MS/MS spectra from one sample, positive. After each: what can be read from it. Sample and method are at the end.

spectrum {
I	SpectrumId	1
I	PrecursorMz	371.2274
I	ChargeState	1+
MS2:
m/z=52.0365; rel_int=2
m/z=87.0432; rel_int=5; ann=C4H7O2+
m/z=89.0592; rel_int=100; ann=C4H9O2+
m/z=106.0529; rel_int=2
m/z=107.0694; rel_int=5; ann=C4H11O3+
m/z=115.8509; rel_int=2
m/z=130.0848; rel_int=3
m/z=133.0854; rel_int=91; ann=C6H13O3+
m/z=148.8960; rel_int=2
m/z=150.1823; rel_int=2
m/z=173.8285; rel_int=2
m/z=177.1116; rel_int=14; ann=C8H17O4+
m/z=235.9863; rel_int=2
m/z=239.0217; rel_int=2
m/z=285.0942; rel_int=2
m/z=327.1957; rel_int=2
m/z=348.2592; rel_int=2
m/z=359.0115; rel_int=2
}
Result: [M+H]+ of C16H34O9: Octaethylene glycol, OCCOCCOCCOCCOCCOCCOCCOCCO, or an isomer much like it. Class: Organooxygen compounds. Confidence 0.93. It comes off at 14.3 min.
Possible structures for C16H34O9 [M+H]+ (probability): Octaethylene glycol, OCCOCCOCCOCCOCCOCCOCCOCCO 46% | not listed 54%

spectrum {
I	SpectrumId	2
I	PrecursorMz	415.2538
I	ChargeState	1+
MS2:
m/z=66.0119; rel_int=3
m/z=68.9324; rel_int=2
m/z=87.0433; rel_int=5; ann=C4H7O2+
m/z=89.0592; rel_int=100; ann=C4H9O2+
m/z=93.9769; rel_int=3
m/z=107.0693; rel_int=8; ann=C4H11O3+
m/z=130.0854; rel_int=3
m/z=131.0691; rel_int=3
m/z=133.0854; rel_int=89; ann=C6H13O3+
m/z=160.1746; rel_int=3
m/z=177.1111; rel_int=17; ann=C8H17O4+
m/z=186.0520; rel_int=3
m/z=222.1896; rel_int=3
m/z=233.9682; rel_int=3
m/z=251.1070; rel_int=3
m/z=280.2457; rel_int=3
m/z=333.3402; rel_int=3
m/z=368.9346; rel_int=3
}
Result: [M+H]+ of C18H38O10: Nonaethylene glycol, OCCOCCOCCOCCOCCOCCOCCOCCOCCO, or an isomer much like it. Class: Organooxygen compounds. Confidence 0.93. It comes off at 14.4 min.
Possible structures for C18H38O10 [M+H]+ (probability): Nonaethylene glycol, OCCOCCOCCOCCOCCOCCOCCOCCOCCO 46% | not listed 54%

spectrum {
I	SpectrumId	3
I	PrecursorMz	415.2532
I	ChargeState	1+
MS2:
m/z=55.9809; rel_int=1
m/z=72.0239; rel_int=2
m/z=87.0437; rel_int=6; ann=C4H7O2+
m/z=89.0591; rel_int=100; ann=C4H9O2+
m/z=107.0694; rel_int=7; ann=C4H11O3+
m/z=107.1184; rel_int=2
m/z=130.0856; rel_int=3
m/z=131.0694; rel_int=2
m/z=133.0852; rel_int=88; ann=C6H13O3+
m/z=149.1165; rel_int=2
m/z=174.0937; rel_int=2
m/z=177.1116; rel_int=14; ann=C8H17O4+
m/z=199.0590; rel_int=2
m/z=303.7373; rel_int=2
m/z=335.2254; rel_int=2
m/z=344.0959; rel_int=1
}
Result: [M+H]+ of C18H38O10: Nonaethylene glycol, OCCOCCOCCOCCOCCOCCOCCOCCOCCO, or an isomer much like it. Class: Organooxygen compounds. Confidence 0.94. It comes off at 15.0 min.
Possible structures for C18H38O10 [M+H]+ (probability): Nonaethylene glycol, OCCOCCOCCOCCOCCOCCOCCOCCOCCO 46% | not listed 54%

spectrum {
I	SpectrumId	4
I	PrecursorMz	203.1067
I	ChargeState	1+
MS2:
m/z=105.0699; rel_int=1
m/z=129.0696; rel_int=1
m/z=131.0843; rel_int=1
m/z=133.1013; rel_int=1
m/z=143.0849; rel_int=1; ann=C11H11+
m/z=147.0803; rel_int=1
m/z=147.1166; rel_int=1
m/z=157.1008; rel_int=2; ann=C12H13+
m/z=159.0801; rel_int=1
m/z=159.1167; rel_int=2; ann=C12H15+
m/z=161.0591; rel_int=1; ann=C10H9O2+
m/z=161.0955; rel_int=29; ann=C11H13O+
m/z=175.0748; rel_int=3; ann=C11H11O2+
m/z=175.1109; rel_int=9; ann=C12H15O+
m/z=185.0593; rel_int=1
m/z=185.0957; rel_int=2; ann=C13H13O+
m/z=185.1314; rel_int=1
m/z=203.1058; rel_int=100; ann=precursor
}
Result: Composition C13H15O2+; not identified further. Confidence 1.00. It comes off at 15.1 min.

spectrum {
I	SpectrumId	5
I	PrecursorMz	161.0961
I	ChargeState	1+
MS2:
m/z=77.0486; rel_int=1
m/z=79.0794; rel_int=1
m/z=91.0535; rel_int=1; ann=C7H7+
m/z=91.9301; rel_int=1
m/z=94.9919; rel_int=1
m/z=101.0074; rel_int=1
m/z=105.0695; rel_int=3; ann=C8H9+
m/z=110.0375; rel_int=1
m/z=119.0845; rel_int=2; ann=C9H11+
m/z=133.0641; rel_int=3; ann=C9H9O+
m/z=133.1007; rel_int=7; ann=C10H13+
m/z=143.0845; rel_int=2; ann=C11H11+
m/z=161.0955; rel_int=100; ann=precursor
}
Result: Composition C11H13O+; not identified further. May be an in-source fragment. Confidence 1.00. It comes off at 15.2 min.

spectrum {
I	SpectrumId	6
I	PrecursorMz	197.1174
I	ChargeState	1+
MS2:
m/z=52.8955; rel_int=2
m/z=57.0760; rel_int=3
m/z=66.0735; rel_int=3
m/z=81.9047; rel_int=3
m/z=107.0846; rel_int=10; ann=C8H11+
m/z=124.8722; rel_int=3
m/z=125.0029; rel_int=2
m/z=131.8328; rel_int=3
m/z=135.1159; rel_int=24; ann=C10H15+
m/z=137.0955; rel_int=6; ann=C9H13O+
m/z=151.0739; rel_int=7; ann=C9H11O2+
m/z=151.1106; rel_int=3; ann=C10H15O+
m/z=155.0926; rel_int=3
m/z=161.0956; rel_int=12; ann=C11H13O+
m/z=169.0849; rel_int=3
m/z=169.0999; rel_int=6
m/z=179.1056; rel_int=57; ann=C11H15O2+
m/z=197.1158; rel_int=100; ann=precursor
}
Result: Formula C11H16O3, ion [M+H]+. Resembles Loliolide (CC1(C)CC(O)CC2(C)OC(=O)C=C12) but not peak for peak; possibly an isomer. Class: Organoheterocyclic compounds > Benzofurans. It comes off at 15.2 min.

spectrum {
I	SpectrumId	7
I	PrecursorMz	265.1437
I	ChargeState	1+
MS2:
m/z=100.0585; rel_int=18
m/z=108.0893; rel_int=18
m/z=144.0689; rel_int=16
m/z=163.0757; rel_int=31
m/z=183.1166; rel_int=20; ann=C14H15+
m/z=191.1062; rel_int=31; ann=C12H15O2+
m/z=201.1284; rel_int=19
m/z=205.1223; rel_int=27
m/z=209.1156; rel_int=95; ann=C12H17O3+
m/z=219.1377; rel_int=37; ann=C14H19O2+
m/z=247.1331; rel_int=52
m/z=265.1437; rel_int=100; ann=precursor
}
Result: Composition C15H21O4+; not identified further. Confidence 0.97. It comes off at 15.4 min.
Possible structures for C15H20O4 [M+H]+ (probability): C=C1CC(O)C2C(C)C(=O)OC2C2C(=C)C(O)CC12 13% | not listed 87%

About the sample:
Source given for the study: environmental samples
MS platform: LTQ Orbitrap Elite
Sample: material: seawater or river water, PPL solid-phase extract
Dataset: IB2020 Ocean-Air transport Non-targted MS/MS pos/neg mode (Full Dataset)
